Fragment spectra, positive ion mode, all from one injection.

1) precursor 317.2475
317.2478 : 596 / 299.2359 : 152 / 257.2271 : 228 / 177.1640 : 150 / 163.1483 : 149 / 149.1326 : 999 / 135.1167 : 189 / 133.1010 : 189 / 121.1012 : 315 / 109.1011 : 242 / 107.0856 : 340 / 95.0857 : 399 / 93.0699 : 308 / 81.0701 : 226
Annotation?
Composition C21H33O2+; not identified further. RT 290 s.
Fragment ions: m/z 81.0701 C6H9+; m/z 93.0699 C7H9+; m/z 95.0857 C7H11+; m/z 107.0856 C8H11+; m/z 109.1011 C8H13+; m/z 121.1012 C9H13+; m/z 133.1010 C10H13+; m/z 135.1167 C10H15+; m/z 149.1326 C11H17+; m/z 163.1483 C12H19+; m/z 177.1640 C13H21+; m/z 257.2271 C19H29+ loss of C2H4O2; m/z 299.2359 C21H31O+ loss of H2O; m/z 317.2478 C21H33O2+ (precursor)

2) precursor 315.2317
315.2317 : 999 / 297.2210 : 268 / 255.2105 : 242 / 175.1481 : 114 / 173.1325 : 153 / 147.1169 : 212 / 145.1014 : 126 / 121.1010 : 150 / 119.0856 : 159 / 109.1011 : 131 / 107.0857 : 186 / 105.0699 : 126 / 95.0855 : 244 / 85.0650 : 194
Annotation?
Composition C21H31O2+; not identified further. Class: Steroids and steroid derivatives. RT 302 s.
Fragment ions: m/z 85.0650 C5H9O+; m/z 95.0855 C7H11+; m/z 105.0699 C8H9+; m/z 107.0857 C8H11+; m/z 109.1011 C8H13+; m/z 119.0856 C9H11+; m/z 121.1010 C9H13+; m/z 145.1014 C11H13+; m/z 147.1169 C11H15+; m/z 173.1325 C13H17+; m/z 175.1481 C13H19+; m/z 255.2105 C19H27+ loss of C2H4O2; m/z 297.2210 C21H29O+ loss of H2O; m/z 315.2317 C21H31O2+ (precursor)

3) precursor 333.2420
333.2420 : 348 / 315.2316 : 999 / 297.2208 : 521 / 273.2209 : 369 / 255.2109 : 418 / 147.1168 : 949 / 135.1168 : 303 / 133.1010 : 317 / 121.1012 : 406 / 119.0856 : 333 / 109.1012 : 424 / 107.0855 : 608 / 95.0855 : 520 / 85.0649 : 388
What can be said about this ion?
C21H33O3+; most likely C21H32O3 as [M+H]+. No structure assigned. RT 303 s.
Fragment ions: m/z 85.0649 C5H9O+; m/z 95.0855 C7H11+; m/z 107.0855 C8H11+; m/z 109.1012 C8H13+; m/z 119.0856 C9H11+; m/z 121.1012 C9H13+; m/z 133.1010 C10H13+; m/z 135.1168 C10H15+; m/z 147.1168 C11H15+; m/z 255.2109 C19H27+ loss of C2H6O3; m/z 273.2209 C19H29O+ loss of C2H4O2; m/z 297.2208 C21H29O+ loss of 2 H2O; m/z 315.2316 C21H31O2+ loss of H2O; m/z 333.2420 C21H33O3+ (precursor)
Candidates for C21H32O3 [M+H]+, with the chance of each: 24% Alfaxalone, CC(=O)C1CCC2C3CCC4CC(O)CCC4(C)C3C(=O)CC12C; 6% CC(=O)C1CCC2C3CCC4CCC(O)CC4(C)C3C(=O)CC12C; 5% CC(=O)C1CCC2C3CCC4CCCC(O)C4(C)C3C(=O)CC12C; 5% CC(=O)C1CCC2C3CCC4CC(O)C(=O)CC4(C)C3CCC12C; 3% CC(=O)C1CCC2(C)C(CCC3C4CCC(=O)OC4(C)CCC32)C1 (in silico); 57% none of these

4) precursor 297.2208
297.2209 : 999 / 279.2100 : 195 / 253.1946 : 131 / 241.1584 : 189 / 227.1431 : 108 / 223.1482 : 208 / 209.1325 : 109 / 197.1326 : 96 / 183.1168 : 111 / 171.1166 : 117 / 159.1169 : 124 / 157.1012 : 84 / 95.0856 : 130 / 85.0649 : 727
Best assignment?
Composition C21H29O+; not identified further. Class: Steroids and steroid derivatives. RT 303 s.
Fragment ions: m/z 85.0649 C5H9O+; m/z 95.0856 C7H11+; m/z 157.1012 C12H13+; m/z 159.1169 C12H15+; m/z 171.1166 C13H15+; m/z 183.1168 C14H15+; m/z 197.1326 C15H17+; m/z 209.1325 C16H17+ loss of C5H12O; m/z 223.1482 C17H19+ loss of C4H10O; m/z 227.1431 C16H19O+ loss of C5H10; m/z 241.1584 C17H21O+ loss of C4H8; m/z 253.1946 C19H25+ loss of C2H4O; m/z 279.2100 C21H27+ loss of H2O; m/z 297.2209 C21H29O+ (precursor)

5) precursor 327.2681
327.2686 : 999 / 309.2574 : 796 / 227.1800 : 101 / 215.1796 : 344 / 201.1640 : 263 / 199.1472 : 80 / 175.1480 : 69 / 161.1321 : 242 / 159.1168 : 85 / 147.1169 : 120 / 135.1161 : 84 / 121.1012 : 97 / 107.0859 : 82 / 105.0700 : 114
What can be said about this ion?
Composition C23H35O+; not identified further. Class: Steroids and steroid derivatives. RT 325 s.
Fragment ions: m/z 105.0700 C8H9+; m/z 107.0859 C8H11+; m/z 121.1012 C9H13+; m/z 135.1161 C10H15+; m/z 147.1169 C11H15+; m/z 159.1168 C12H15+; m/z 161.1321 C12H17+; m/z 175.1480 C13H19+; m/z 199.1472 C15H19+; m/z 201.1640 C15H21+; m/z 215.1796 C16H23+; m/z 227.1800 C17H23+; m/z 309.2574 C23H33+ loss of H2O; m/z 327.2686 C23H35O+ (precursor)
Candidates for C23H34O [M+H]+, with the chance of each: 7% C=C1C=CCC23CCC4C(CCC5CC(O)CCC54C)C2CCC13; 6% C#CC(C)C1CCC2C3CC=C4CC(O)CCC4(C)C3CCC12C; 3% CC1CC(O)CC2CCC3=C4CCC5CCCCC5C4=CCC3C12; 84% none of these

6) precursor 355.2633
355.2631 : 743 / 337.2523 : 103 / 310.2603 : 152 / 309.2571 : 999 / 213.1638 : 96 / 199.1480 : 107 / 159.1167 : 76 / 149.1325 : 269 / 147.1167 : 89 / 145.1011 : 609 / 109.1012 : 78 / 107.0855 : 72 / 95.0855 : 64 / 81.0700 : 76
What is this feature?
Composition C24H35O2+; not identified further. Class: Steroids and steroid derivatives. RT 326 s.
Fragment ions: m/z 81.0700 C6H9+; m/z 95.0855 C7H11+; m/z 107.0855 C8H11+; m/z 109.1012 C8H13+; m/z 145.1011 C11H13+; m/z 147.1167 C11H15+; m/z 149.1325 C11H17+; m/z 159.1167 C12H15+; m/z 199.1480 C15H19+; m/z 213.1638 C16H21+; m/z 309.2571 C23H33+ loss of CH2O2; m/z 337.2523 C24H33O+ loss of H2O; m/z 355.2631 C24H35O2+ (precursor)

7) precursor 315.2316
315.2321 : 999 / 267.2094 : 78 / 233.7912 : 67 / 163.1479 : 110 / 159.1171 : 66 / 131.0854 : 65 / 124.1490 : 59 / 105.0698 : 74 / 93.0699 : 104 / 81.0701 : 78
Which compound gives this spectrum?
Composition C21H31O2+; not identified further. Class: Steroids and steroid derivatives. RT 362 s.
Fragment ions: m/z 81.0701 C6H9+; m/z 93.0699 C7H9+; m/z 105.0698 C8H9+; m/z 131.0854 C10H11+; m/z 159.1171 C12H15+; m/z 163.1479 C12H19+; m/z 315.2321 C21H31O2+ (precursor)
Candidates for C21H32O3 [M+H-H2O]+, with the chance of each: 46% 5beta-dihydrodeoxycorticosterone, CC12CCC(=O)CC1CCC1C2CCC2(C)C(C(=O)CO)CCC12; 6% Alfaxalone, CC(=O)C1CCC2C3CCC4CC(O)CCC4(C)C3C(=O)CC12C; 48% none of these

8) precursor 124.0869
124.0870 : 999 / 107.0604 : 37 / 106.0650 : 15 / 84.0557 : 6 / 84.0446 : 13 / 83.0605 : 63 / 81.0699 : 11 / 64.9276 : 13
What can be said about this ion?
Composition C6H10N3+; not identified further. Class: Diazines. RT 363 s.
Fragment ions: m/z 83.0605 C4H7N2+ loss of C2H3N; m/z 84.0557 C3H6N3+ loss of C3H4; m/z 107.0604 C6H7N2+ loss of NH3; m/z 124.0870 C6H10N3+ (precursor)

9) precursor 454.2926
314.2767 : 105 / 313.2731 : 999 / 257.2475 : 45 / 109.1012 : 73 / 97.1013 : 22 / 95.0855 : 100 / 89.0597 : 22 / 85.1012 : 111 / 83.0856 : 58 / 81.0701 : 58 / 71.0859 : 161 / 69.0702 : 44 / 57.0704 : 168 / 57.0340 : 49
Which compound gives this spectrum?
lysophosphatidylethanolamine; LPE 16:0; C21H44NO7P; [M+H]+. RT 365 s.
Fragment ions: m/z 57.0340 C3H5O+; m/z 57.0704 C4H9+; m/z 69.0702 C5H9+; m/z 71.0859 C5H11+; m/z 81.0701 C6H9+; m/z 83.0856 C6H11+; m/z 85.1012 C6H13+; m/z 95.0855 C7H11+; m/z 109.1012 C8H13+; m/z 257.2475 C16H33O2+; m/z 313.2731 C19H37O3+

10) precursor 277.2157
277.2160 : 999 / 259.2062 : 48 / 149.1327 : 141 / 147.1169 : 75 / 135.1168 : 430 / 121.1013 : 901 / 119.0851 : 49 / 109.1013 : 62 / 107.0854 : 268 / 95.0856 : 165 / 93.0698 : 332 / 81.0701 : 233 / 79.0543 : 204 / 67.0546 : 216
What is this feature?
Composition C18H29O2+; not identified further. Class: Fatty Acyls. RT 373 s.
Fragment ions: m/z 67.0546 C5H7+; m/z 79.0543 C6H7+; m/z 81.0701 C6H9+; m/z 93.0698 C7H9+; m/z 95.0856 C7H11+; m/z 107.0854 C8H11+; m/z 109.1013 C8H13+; m/z 119.0851 C9H11+; m/z 121.1013 C9H13+; m/z 135.1168 C10H15+; m/z 147.1169 C11H15+; m/z 149.1327 C11H17+; m/z 259.2062 C18H27O+ loss of H2O; m/z 277.2160 C18H29O2+ (precursor)

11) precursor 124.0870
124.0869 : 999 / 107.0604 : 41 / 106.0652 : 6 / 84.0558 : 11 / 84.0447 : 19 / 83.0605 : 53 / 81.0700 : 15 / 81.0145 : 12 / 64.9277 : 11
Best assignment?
Composition C6H10N3+; not identified further. Class: Diazines. RT 375 s.
Fragment ions: m/z 83.0605 C4H7N2+ loss of C2H3N; m/z 84.0558 C3H6N3+ loss of C3H4; m/z 107.0604 C6H7N2+ loss of NH3; m/z 124.0869 C6H10N3+ (precursor)

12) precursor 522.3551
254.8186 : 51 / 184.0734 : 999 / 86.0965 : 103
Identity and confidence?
Composition C26H53NO7P+; not identified further. Class: Glycerophospholipids. RT 380 s.
Fragment ions: m/z 86.0965 C5H12N+; m/z 184.0734 C5H15NO4P+

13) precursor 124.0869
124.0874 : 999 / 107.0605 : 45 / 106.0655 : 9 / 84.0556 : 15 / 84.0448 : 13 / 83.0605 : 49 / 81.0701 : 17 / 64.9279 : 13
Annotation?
Composition C6H10N3+; not identified further. Class: Diazines. RT 386 s.
Fragment ions: m/z 83.0605 C4H7N2+ loss of C2H3N; m/z 84.0556 C3H6N3+ loss of C3H4; m/z 107.0605 C6H7N2+ loss of NH3; m/z 124.0874 C6H10N3+ (precursor)

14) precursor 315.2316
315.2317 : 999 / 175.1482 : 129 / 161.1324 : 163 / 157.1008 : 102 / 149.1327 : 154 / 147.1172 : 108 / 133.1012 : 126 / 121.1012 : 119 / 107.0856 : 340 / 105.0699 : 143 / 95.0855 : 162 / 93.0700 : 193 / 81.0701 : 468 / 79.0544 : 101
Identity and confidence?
Composition C21H31O2+; not identified further. Class: Steroids and steroid derivatives. RT 388 s.
Fragment ions: m/z 79.0544 C6H7+; m/z 81.0701 C6H9+; m/z 93.0700 C7H9+; m/z 95.0855 C7H11+; m/z 105.0699 C8H9+; m/z 107.0856 C8H11+; m/z 121.1012 C9H13+; m/z 133.1012 C10H13+; m/z 147.1172 C11H15+; m/z 149.1327 C11H17+; m/z 157.1008 C12H13+; m/z 161.1324 C12H17+; m/z 175.1482 C13H19+; m/z 315.2317 C21H31O2+ (precursor)

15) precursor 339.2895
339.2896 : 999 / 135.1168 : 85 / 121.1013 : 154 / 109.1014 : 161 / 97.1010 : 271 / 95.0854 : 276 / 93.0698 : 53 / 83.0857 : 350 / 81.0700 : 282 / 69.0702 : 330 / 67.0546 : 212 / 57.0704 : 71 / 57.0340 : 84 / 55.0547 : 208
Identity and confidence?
Composition C21H39O3+; not identified further. Class: Glycerolipids. RT 398 s.
Fragment ions: m/z 55.0547 C4H7+; m/z 57.0340 C3H5O+; m/z 57.0704 C4H9+; m/z 67.0546 C5H7+; m/z 69.0702 C5H9+; m/z 81.0700 C6H9+; m/z 83.0857 C6H11+; m/z 93.0698 C7H9+; m/z 95.0854 C7H11+; m/z 97.1010 C7H13+; m/z 109.1014 C8H13+; m/z 121.1013 C9H13+; m/z 135.1168 C10H15+; m/z 339.2896 C21H39O3+ (precursor)

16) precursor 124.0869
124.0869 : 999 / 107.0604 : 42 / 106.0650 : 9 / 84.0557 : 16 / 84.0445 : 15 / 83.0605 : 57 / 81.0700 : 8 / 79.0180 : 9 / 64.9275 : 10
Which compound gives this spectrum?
Composition C6H10N3+; not identified further. Class: Diazines. RT 407 s.
Fragment ions: m/z 83.0605 C4H7N2+ loss of C2H3N; m/z 84.0557 C3H6N3+ loss of C3H4; m/z 107.0604 C6H7N2+ loss of NH3; m/z 124.0869 C6H10N3+ (precursor)

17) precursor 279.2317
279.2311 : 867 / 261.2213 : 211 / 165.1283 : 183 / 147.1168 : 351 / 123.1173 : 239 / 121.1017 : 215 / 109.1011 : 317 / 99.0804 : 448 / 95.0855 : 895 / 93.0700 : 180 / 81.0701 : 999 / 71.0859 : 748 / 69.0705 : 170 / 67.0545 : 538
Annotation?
Composition C18H31O2+; not identified further. Class: Fatty Acyls. Possibly formed in the source. RT 408 s.
Fragment ions: m/z 67.0545 C5H7+; m/z 69.0705 C5H9+; m/z 71.0859 C5H11+; m/z 81.0701 C6H9+; m/z 93.0700 C7H9+; m/z 95.0855 C7H11+; m/z 99.0804 C6H11O+; m/z 109.1011 C8H13+; m/z 121.1017 C9H13+; m/z 123.1173 C9H15+; m/z 147.1168 C11H15+; m/z 165.1283 C11H17O+; m/z 261.2213 C18H29O+ loss of H2O; m/z 279.2311 C18H31O2+ (precursor)

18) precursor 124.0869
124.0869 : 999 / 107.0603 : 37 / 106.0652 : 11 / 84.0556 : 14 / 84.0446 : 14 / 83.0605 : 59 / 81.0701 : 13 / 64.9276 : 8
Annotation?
Composition C6H10N3+; not identified further. Class: Diazines. RT 418 s.
Fragment ions: m/z 83.0605 C4H7N2+ loss of C2H3N; m/z 84.0556 C3H6N3+ loss of C3H4; m/z 107.0603 C6H7N2+ loss of NH3; m/z 124.0869 C6H10N3+ (precursor)

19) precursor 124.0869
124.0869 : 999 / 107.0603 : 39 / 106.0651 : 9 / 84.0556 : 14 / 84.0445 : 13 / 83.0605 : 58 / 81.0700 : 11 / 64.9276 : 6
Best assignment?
Composition C6H10N3+; not identified further. Class: Diazines. RT 429 s.
Fragment ions: m/z 83.0605 C4H7N2+ loss of C2H3N; m/z 84.0556 C3H6N3+ loss of C3H4; m/z 107.0603 C6H7N2+ loss of NH3; m/z 124.0869 C6H10N3+ (precursor)

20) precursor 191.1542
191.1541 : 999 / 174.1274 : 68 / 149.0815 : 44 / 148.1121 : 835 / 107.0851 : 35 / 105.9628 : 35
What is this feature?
C12H19N2+; most likely C12H18N2 as [M+H]+. No structure assigned. RT 433 s.
Fragment ions: m/z 107.0851 C8H11+ loss of C4H8N2; m/z 148.1121 C10H14N+ loss of C2H5N; m/z 174.1274 C12H16N+ loss of NH3; m/z 191.1541 C12H19N2+ (precursor)

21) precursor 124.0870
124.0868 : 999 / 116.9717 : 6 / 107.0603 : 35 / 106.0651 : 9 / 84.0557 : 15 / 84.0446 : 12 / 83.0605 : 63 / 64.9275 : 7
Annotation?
Composition C6H10N3+; not identified further. Class: Diazines. RT 440 s.
Fragment ions: m/z 83.0605 C4H7N2+ loss of C2H3N; m/z 84.0557 C3H6N3+ loss of C3H4; m/z 107.0603 C6H7N2+ loss of NH3; m/z 124.0868 C6H10N3+ (precursor)

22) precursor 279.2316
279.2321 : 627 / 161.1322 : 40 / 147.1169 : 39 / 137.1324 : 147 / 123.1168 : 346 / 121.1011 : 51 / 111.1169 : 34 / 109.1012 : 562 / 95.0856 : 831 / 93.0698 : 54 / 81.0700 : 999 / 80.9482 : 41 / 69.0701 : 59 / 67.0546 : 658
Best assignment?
Composition C18H31O2+; not identified further. Class: Fatty Acyls. RT 447 s.
Fragment ions: m/z 67.0546 C5H7+; m/z 69.0701 C5H9+; m/z 81.0700 C6H9+; m/z 93.0698 C7H9+; m/z 95.0856 C7H11+; m/z 109.1012 C8H13+; m/z 121.1011 C9H13+; m/z 123.1168 C9H15+; m/z 137.1324 C10H17+; m/z 279.2321 C18H31O2+ (precursor)

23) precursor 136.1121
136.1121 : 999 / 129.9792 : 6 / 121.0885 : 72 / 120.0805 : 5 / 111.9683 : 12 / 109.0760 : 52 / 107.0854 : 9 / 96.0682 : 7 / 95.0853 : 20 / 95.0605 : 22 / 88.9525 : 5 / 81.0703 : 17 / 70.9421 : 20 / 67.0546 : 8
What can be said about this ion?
Composition C9H14N+; not identified further. RT 447 s.
Fragment ions: m/z 67.0546 C5H7+ loss of C4H7N; m/z 81.0703 C6H9+ loss of C3H5N; m/z 95.0853 C7H11+ loss of C2H3N; m/z 107.0854 C8H11+ loss of CH3N; m/z 120.0805 C8H10N+ loss of CH4; m/z 121.0885 C8H11N+•; m/z 136.1121 C9H14N+ (precursor)

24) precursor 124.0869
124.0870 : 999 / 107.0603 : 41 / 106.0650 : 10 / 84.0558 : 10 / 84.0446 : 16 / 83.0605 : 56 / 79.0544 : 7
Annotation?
Composition C6H10N3+; not identified further. Class: Diazines. RT 451 s.
Fragment ions: m/z 83.0605 C4H7N2+ loss of C2H3N; m/z 84.0558 C3H6N3+ loss of C3H4; m/z 107.0603 C6H7N2+ loss of NH3; m/z 124.0870 C6H10N3+ (precursor)

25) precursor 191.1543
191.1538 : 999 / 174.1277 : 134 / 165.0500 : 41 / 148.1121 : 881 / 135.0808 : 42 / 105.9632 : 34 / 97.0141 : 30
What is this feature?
C12H19N2+; most likely C12H18N2 as [M+H]+. No structure assigned. RT 459 s.
Fragment ions: m/z 148.1121 C10H14N+ loss of C2H5N; m/z 174.1277 C12H16N+ loss of NH3; m/z 191.1538 C12H19N2+ (precursor)

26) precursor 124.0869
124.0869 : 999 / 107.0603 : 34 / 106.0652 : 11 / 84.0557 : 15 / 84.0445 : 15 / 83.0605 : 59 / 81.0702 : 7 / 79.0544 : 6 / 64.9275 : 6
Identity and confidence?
Composition C6H10N3+; not identified further. Class: Diazines. RT 462 s.
Fragment ions: m/z 83.0605 C4H7N2+ loss of C2H3N; m/z 84.0557 C3H6N3+ loss of C3H4; m/z 107.0603 C6H7N2+ loss of NH3; m/z 124.0869 C6H10N3+ (precursor)

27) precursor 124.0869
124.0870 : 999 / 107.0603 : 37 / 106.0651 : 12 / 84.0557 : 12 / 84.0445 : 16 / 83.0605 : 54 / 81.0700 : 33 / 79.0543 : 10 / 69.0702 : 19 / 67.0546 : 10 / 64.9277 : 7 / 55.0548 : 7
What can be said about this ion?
Composition C6H10N3+; not identified further. Class: Diazines. RT 472 s.
Fragment ions: m/z 55.0548 C4H7+ loss of C2H3N3; m/z 67.0546 C5H7+ loss of CH3N3; m/z 69.0702 C5H9+ loss of CHN3; m/z 83.0605 C4H7N2+ loss of C2H3N; m/z 84.0557 C3H6N3+ loss of C3H4; m/z 107.0603 C6H7N2+ loss of NH3; m/z 124.0870 C6H10N3+ (precursor)

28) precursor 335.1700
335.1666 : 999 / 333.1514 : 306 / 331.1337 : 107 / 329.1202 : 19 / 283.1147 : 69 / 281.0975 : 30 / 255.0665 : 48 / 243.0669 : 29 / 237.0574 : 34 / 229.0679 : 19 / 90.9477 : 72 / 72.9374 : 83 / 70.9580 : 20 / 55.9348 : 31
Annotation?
Not annotated. RT 473 s.

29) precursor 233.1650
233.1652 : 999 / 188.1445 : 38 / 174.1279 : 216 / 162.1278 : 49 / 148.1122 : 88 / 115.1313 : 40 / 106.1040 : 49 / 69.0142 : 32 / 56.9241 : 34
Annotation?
Composition C14H21N2O+; not identified further. RT 478 s.
Fragment ions: m/z 148.1122 C10H14N+ loss of C4H7NO; m/z 162.1278 C11H16N+ loss of C3H5NO; m/z 174.1279 C12H16N+ loss of C2H5NO; m/z 233.1652 C14H21N2O+ (precursor)

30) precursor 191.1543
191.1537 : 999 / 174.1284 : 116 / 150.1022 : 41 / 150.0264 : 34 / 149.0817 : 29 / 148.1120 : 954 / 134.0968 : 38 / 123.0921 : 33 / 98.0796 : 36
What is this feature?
C12H19N2+; most likely C12H18N2 as [M+H]+. No structure assigned. RT 480 s.
Fragment ions: m/z 148.1120 C10H14N+ loss of C2H5N; m/z 174.1284 C12H16N+ loss of NH3; m/z 191.1537 C12H19N2+ (precursor)

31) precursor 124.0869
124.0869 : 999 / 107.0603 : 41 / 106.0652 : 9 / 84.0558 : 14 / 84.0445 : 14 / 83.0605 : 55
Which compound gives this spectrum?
Composition C6H10N3+; not identified further. RT 483 s.
Fragment ions: m/z 83.0605 C4H7N2+ loss of C2H3N; m/z 84.0558 C3H6N3+ loss of C3H4; m/z 107.0603 C6H7N2+ loss of NH3; m/z 124.0869 C6H10N3+ (precursor)

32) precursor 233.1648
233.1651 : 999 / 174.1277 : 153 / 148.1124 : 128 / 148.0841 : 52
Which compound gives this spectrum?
C14H21N2O+; most likely C14H20N2O as [M+H]+. No structure assigned. RT 488 s.
Fragment ions: m/z 148.1124 C10H14N+ loss of C4H7NO; m/z 174.1277 C12H16N+ loss of C2H5NO; m/z 233.1651 C14H21N2O+ (precursor)

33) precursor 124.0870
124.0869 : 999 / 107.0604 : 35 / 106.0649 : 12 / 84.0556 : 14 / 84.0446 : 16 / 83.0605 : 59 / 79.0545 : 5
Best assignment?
Composition C6H10N3+; not identified further. Class: Diazines. RT 493 s.
Fragment ions: m/z 83.0605 C4H7N2+ loss of C2H3N; m/z 84.0556 C3H6N3+ loss of C3H4; m/z 107.0604 C6H7N2+ loss of NH3; m/z 124.0869 C6H10N3+ (precursor)

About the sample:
Organism or sample type: Rattus
Acquired on: Q Exactive
Preparation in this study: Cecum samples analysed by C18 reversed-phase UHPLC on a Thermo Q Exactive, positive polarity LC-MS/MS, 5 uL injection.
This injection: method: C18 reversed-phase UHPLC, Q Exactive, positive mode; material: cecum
Project: SEED - Rat Cecum
